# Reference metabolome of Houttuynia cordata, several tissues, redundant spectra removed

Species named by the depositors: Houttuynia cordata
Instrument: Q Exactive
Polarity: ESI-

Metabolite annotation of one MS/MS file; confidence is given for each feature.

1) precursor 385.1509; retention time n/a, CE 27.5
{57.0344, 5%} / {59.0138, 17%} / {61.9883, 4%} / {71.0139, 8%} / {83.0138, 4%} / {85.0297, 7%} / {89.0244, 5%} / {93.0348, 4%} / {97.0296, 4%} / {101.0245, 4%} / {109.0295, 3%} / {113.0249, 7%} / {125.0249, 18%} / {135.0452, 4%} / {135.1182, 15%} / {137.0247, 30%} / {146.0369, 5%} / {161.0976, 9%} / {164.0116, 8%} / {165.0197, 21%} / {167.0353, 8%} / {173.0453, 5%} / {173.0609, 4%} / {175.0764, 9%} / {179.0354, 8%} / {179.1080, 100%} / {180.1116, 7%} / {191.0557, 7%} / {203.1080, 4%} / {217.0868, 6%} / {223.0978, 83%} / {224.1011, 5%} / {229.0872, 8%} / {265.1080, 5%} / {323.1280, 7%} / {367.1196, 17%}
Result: Likely formula C18H26O9 ([M-H]-, ion C18H25O9-).

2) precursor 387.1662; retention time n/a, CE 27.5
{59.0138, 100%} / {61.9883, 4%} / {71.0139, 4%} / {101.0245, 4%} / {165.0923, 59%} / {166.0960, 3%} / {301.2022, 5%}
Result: Assigned ions: 165.0923 C10H13O2-, 71.0139 C3H3O2-, 59.0138 C2H3O2-. Likely formula C18H28O9 ([M-H]-, ion C18H27O9-).

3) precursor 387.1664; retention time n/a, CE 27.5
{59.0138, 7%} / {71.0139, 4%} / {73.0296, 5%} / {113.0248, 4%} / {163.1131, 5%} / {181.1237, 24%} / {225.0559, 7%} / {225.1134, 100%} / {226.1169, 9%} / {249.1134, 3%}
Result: Likely formula C18H28O9 ([M-H]-, ion C18H27O9-).

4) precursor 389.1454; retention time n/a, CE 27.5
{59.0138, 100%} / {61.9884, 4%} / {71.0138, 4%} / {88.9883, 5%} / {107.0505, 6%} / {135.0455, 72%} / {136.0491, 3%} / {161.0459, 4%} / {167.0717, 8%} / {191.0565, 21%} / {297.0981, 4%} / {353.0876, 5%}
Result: Fragments: 191.0565 C7H11O6-, 167.0717 C9H11O3-, 135.0455 C8H7O2-, 59.0138 C2H3O2-. Composition C17H25O10-; not identified further.

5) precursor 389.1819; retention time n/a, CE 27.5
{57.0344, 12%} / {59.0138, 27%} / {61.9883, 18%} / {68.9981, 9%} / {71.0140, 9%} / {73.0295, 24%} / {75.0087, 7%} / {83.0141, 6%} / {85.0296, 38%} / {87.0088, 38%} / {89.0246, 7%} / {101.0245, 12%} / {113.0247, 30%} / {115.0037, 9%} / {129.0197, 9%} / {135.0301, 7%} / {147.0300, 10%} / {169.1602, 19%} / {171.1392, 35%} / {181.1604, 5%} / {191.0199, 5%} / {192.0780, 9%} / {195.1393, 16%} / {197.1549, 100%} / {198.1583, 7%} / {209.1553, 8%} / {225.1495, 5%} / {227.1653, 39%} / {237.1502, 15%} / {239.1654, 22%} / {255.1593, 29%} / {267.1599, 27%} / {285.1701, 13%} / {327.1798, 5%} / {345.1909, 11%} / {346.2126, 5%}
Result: Main product ions: 227.1653 C13H23O3-, 197.1549 C12H21O2-. Composition C18H29O9-; not identified further.

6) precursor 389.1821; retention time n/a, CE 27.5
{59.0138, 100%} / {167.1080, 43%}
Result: Peaks explained: 167.1080 C10H15O2-, 59.0138 C2H3O2-. Composition C18H29O9-; not identified further.

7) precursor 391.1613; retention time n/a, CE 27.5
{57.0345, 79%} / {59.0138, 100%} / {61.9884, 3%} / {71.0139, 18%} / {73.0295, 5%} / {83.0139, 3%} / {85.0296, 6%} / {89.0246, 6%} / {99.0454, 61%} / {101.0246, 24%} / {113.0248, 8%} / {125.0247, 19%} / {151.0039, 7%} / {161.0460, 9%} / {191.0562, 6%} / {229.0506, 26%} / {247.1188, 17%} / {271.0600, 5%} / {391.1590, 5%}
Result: Fragment formulas: 125.0247 C6H5O3-, 101.0246 C4H5O3-, 99.0454 C5H7O2-, 71.0139 C3H3O2-, 59.0138 C2H3O2-, 57.0345 C3H5O-. Likely formula C17H28O10 ([M-H]-, ion C17H27O10-).
Possible structures for C17H28O10 [M-H]- (probability): 8% CC(C)=CCOC1OC(COC(=O)CC(C)(O)CC(=O)O)C(O)C(O)C1O (in silico) | 7% C=CC(C)(C)OC1OC(COC(=O)CC(C)(O)CC(=O)O)C(O)C(O)C1O (in silico) | 85% none of these

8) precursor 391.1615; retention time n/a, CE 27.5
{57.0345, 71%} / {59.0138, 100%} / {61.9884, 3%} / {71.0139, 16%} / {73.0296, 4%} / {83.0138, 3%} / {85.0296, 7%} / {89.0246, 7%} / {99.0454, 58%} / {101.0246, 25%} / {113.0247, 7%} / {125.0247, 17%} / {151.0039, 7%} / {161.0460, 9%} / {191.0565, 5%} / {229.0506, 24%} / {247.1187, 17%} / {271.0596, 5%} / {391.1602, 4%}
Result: Likely formula C17H28O10 ([M-H]-, ion C17H27O10-).
Possible structures for C17H28O10 [M-H]- (probability): 8% CC(C)=CCOC1OC(COC(=O)CC(C)(O)CC(=O)O)C(O)C(O)C1O (in silico) | 7% C=CC(C)(C)OC1OC(COC(=O)CC(C)(O)CC(=O)O)C(O)C(O)C1O (in silico) | 85% none of these
